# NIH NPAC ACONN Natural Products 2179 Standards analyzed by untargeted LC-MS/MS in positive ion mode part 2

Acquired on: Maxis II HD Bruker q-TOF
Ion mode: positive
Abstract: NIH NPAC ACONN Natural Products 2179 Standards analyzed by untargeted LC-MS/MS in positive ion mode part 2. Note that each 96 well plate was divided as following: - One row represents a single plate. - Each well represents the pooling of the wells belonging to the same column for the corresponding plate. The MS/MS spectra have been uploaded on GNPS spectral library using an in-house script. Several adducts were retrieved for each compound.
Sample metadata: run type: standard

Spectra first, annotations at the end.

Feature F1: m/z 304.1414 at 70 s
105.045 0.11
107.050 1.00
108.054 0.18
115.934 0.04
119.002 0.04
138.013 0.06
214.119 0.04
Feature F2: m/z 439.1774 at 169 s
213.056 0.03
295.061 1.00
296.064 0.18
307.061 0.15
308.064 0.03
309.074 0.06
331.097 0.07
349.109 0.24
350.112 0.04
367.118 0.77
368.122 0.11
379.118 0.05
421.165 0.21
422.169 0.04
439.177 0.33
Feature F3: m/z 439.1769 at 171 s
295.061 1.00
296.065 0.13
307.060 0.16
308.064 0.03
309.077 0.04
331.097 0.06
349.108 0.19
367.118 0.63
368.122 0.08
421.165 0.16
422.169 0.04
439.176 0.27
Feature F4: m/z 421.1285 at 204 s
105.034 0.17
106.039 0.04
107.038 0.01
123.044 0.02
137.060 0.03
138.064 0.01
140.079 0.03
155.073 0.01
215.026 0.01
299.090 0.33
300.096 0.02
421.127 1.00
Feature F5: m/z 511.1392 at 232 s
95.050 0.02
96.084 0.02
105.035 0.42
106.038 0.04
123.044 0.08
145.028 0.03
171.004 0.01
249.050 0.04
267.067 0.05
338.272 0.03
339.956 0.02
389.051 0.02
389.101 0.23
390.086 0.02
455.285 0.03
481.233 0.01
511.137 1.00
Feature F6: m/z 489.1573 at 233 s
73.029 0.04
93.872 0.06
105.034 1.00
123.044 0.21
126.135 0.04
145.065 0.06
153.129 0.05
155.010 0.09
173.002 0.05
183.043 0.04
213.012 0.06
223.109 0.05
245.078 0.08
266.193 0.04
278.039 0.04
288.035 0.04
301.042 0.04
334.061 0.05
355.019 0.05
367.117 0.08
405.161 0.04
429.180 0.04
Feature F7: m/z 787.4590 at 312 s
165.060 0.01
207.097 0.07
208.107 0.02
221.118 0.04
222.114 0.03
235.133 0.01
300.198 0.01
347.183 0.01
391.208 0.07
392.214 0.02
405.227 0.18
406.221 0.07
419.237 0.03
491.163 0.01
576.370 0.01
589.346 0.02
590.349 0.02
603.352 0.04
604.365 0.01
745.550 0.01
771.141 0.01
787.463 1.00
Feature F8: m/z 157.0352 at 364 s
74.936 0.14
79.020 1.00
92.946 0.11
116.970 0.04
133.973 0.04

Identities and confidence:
F1 (304.1414): Ion C13H22NO7+, likely [M+NH4]+ of C13H18O7; structure open. Estimated probability 0.95.
Ranked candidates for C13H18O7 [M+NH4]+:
Salicin, OCc1ccccc1OC1OC(CO)C(O)C(O)C1O (0.25)
2-hydroxybenzyl beta-d-glucopyranoside, OCC1OC(OCc2ccccc2O)C(O)C(O)C1O (0.03)
OCc1ccccc1OC1C(CO)OC(O)C(O)C1O (0.03)
none of these (0.69)
F2 (439.1774): Ion C25H27O7+, likely [M+H]+ of C25H26O7; structure open. Class: Isoflavonoids. Estimated probability 0.98.
F3 (439.1769): Ion C25H27O7+, likely [M+H]+ of C25H26O7; structure open.
F4 (421.1285): Ion C22H22NaO7+, likely [M+Na]+ of C22H22O7; structure open. Class: Benzene and substituted derivatives. Estimated probability 0.95.
Ranked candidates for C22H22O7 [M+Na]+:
COC1C=C(COC(=O)c2ccccc2)C(O)C(OC(=O)c2ccccc2)C1O (0.20)
COC1C=CC(OC(=O)c2ccccc2)C(O)C1(O)COC(=O)c1ccccc1 (0.05)
COC1C(OC(=O)c2ccccc2)C=CC(O)C1(O)COC(=O)c1ccccc1 (0.04)
none of these (0.71)
F5 (511.1392): Ion C28H24NaO8+, likely [M+Na]+ of C28H24O8; structure open. Class: Benzene and substituted derivatives.
Ranked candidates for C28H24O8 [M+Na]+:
O=C(OCC1=CC(OC(=O)c2ccccc2)C(O)C(OC(=O)c2ccccc2)C1O)c1ccccc1 (0.23)
O=C(OCC1=CC(O)C(O)C(OC(=O)c2ccccc2)C1OC(=O)c1ccccc1)c1ccccc1 (0.12)
O=C(OCC1=CC(OC(=O)c2ccccc2)C(OC(=O)c2ccccc2)C(O)C1O)c1ccccc1 (0.09)
O=C(OCC(OC(=O)c1ccccc1)C1C(=O)CC(O)C1OC(=O)c1ccccc1)c1ccccc1 (0.03)
none of these (0.53)
F6 (489.1573): Ion C28H25O8+, likely [M+H]+ of C28H24O8; structure open. Class: Benzene and substituted derivatives. This ion alone may not settle the call. Estimated probability 0.92.
F7 (787.4590): The ion is C42H68NaO12+.
F8 (157.0352): The ion is C4H13O2S2+.
